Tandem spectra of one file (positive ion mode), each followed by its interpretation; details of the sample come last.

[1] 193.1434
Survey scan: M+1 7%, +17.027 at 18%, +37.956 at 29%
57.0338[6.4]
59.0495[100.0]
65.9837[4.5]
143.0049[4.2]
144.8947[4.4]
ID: The ion is C9H21O4+. Observed at 3.0 min. Energy setting: 35.
Annotated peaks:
57.0338 C3H5O+ (C6H16O3 lost)
59.0495 C3H7O+ (C6H14O3 lost)
Candidates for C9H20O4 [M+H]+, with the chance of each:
2-[2-(2-hydroxypropoxy)propoxy]propan-1-ol, CC(O)COC(C)COC(C)CO, p=0.30
CC(CO)OCCCOCCCO (in silico), p=0.03
other, p=0.67

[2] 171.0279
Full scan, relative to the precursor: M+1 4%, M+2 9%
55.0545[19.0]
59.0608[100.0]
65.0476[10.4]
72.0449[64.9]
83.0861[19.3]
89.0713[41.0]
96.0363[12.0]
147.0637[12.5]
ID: The ion is C3H8KN4O2+. This ion alone may not settle the call. Observed at 3.0 min. Energy setting: 35.
Annotated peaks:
59.0608 C2H7N2+ (CHKN2O2 lost)

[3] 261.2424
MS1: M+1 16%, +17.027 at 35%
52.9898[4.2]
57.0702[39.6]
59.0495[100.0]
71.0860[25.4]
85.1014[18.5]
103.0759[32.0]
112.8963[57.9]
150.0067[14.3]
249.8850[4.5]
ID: Likely formula C15H32O3 ([M+H]+, ion C15H33O3+). Observed at 3.0 min. Energy setting: 35.
Annotated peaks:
57.0702 C4H9+
59.0495 C3H7O+
71.0860 C5H11+ (C10H22O3 lost)
85.1014 C6H13+ (C9H20O3 lost)
103.0759 C5H11O2+ (C10H22O lost)
Candidates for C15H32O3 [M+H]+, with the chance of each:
1-[2-(2-methoxyethoxy)ethoxy]decane, CCCCCCCCCCOCCOCCOC, p=0.45
other, p=0.55

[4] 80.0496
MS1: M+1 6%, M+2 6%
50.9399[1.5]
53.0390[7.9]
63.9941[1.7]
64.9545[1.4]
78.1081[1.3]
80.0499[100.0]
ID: The ion is C5H6N+. Observed at 3.0 min. Energy setting: 35.
Annotated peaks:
53.0390 C4H5+ (HCN lost)
80.0499 precursor

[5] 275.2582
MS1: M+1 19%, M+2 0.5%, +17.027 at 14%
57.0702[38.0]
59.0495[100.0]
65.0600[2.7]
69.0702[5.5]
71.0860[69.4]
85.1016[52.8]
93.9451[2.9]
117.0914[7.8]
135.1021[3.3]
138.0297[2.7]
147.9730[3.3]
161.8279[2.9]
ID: Likely formula C16H34O3 ([M+H]+, ion C16H35O3+). Observed at 3.0 min. Energy setting: 35.
Annotated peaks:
57.0702 C4H9+
59.0495 C3H7O+
69.0702 C5H9+
71.0860 C5H11+
85.1016 C6H13+ (C10H22O3 lost)
117.0914 C6H13O2+ (C10H22O lost)
Candidates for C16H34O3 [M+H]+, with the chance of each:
1-(1-decoxypropan-2-yloxy)propan-2-ol, CCCCCCCCCCOCC(C)OCC(C)O, p=0.11
CC(C)CCCC(C)CCOCC(C)OCC(C)O (in silico), p=0.08
other, p=0.81

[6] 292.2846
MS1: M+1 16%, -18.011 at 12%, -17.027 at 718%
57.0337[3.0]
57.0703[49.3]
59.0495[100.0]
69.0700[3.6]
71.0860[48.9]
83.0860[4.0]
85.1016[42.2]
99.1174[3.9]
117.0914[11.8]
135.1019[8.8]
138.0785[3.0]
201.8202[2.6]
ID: Likely formula C16H34O3 ([M+NH4]+, ion C16H38NO3+). Observed at 3.1 min. Energy setting: 35.
Annotated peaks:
57.0703 C4H9+
59.0495 C3H7O+
71.0860 C5H11+
85.1016 C6H13+
117.0914 C6H13O2+ (C10H25NO lost)
135.1019 C6H15O3+ (C10H23N lost)

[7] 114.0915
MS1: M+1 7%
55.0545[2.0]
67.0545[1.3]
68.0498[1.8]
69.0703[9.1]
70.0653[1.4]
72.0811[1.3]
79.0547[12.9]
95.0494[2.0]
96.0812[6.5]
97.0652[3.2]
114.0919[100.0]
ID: The ion is C6H12NO+. Observed at 3.1 min. Energy setting: 35.
Annotated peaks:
55.0545 C4H7+ (C2H5NO lost)
67.0545 C5H7+ (CH5NO lost)
68.0498 C4H6N+ (C2H6O lost)
69.0703 C5H9+ (CH3NO lost)
70.0653 C4H8N+ (C2H4O lost)
72.0811 C4H10N+ (C2H2O lost)
79.0547 C6H7+ (H2O + NH3 lost)
96.0812 C6H10N+ (H2O lost)
97.0652 C6H9O+ (NH3 lost)
114.0919 precursor

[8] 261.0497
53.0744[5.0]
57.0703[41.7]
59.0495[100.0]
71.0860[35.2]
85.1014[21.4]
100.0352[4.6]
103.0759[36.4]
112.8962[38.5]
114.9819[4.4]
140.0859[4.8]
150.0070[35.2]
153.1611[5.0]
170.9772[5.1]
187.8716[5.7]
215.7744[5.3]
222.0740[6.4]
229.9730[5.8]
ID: The ion is C8H10KN6O2+. This ion alone may not settle the call. Observed at 3.1 min. Energy setting: 35.
Annotated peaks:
57.0703 C4H9+
59.0495 C3H7O+
150.0070 C4H5KN3O+ (C4H5N3O lost)

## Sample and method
Organism: Vibrio cholerae
Instrument: Thermo Fusion Orbitrap
Study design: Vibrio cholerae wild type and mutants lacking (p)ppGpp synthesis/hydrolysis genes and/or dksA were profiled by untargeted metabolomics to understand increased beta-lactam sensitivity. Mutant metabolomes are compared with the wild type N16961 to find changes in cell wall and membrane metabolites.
Material: bacterial cells
Strain: N16961 background
Method: hilic pos
Sample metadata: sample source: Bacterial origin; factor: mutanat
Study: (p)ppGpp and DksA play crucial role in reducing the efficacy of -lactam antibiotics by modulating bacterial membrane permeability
